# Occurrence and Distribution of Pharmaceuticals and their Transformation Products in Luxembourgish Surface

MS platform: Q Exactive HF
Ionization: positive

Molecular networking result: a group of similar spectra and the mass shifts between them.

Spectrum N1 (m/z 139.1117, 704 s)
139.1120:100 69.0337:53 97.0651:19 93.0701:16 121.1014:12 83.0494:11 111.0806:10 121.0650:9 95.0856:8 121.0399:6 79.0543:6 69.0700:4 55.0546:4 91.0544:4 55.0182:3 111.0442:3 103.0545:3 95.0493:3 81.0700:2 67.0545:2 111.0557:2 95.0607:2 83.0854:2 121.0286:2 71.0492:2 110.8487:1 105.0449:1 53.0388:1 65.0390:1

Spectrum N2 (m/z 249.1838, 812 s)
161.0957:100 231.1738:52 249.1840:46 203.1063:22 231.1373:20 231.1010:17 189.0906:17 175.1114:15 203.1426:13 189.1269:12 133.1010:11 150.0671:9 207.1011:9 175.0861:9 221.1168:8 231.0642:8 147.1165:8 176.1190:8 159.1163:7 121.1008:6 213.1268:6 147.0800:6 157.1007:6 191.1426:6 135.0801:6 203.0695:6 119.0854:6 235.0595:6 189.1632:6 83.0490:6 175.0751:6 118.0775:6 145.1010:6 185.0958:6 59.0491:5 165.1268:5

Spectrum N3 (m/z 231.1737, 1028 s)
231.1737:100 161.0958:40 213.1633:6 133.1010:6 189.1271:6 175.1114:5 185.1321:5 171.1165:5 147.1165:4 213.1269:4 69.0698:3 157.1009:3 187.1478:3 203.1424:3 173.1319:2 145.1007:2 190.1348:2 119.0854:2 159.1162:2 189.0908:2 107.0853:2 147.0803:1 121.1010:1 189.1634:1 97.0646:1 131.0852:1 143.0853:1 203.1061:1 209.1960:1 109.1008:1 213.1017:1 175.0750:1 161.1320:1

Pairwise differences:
N3 = N1 +C7H8 (92.0619)
N2 = N3 +H2O (18.0101)

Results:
N1: Formula C9H14O, ion [M+H]+. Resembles Isophorone (CC1(C)CC(=O)C=C(C)C1) but not peak for peak; possibly an isomer.
N3: Ion formula C16H23O+; adduct and structure open.
N2: Fragment formulas: 231.1738 C16H23O+, 161.0957 C11H13O+. Ion formula C16H25O2+; adduct and structure open.
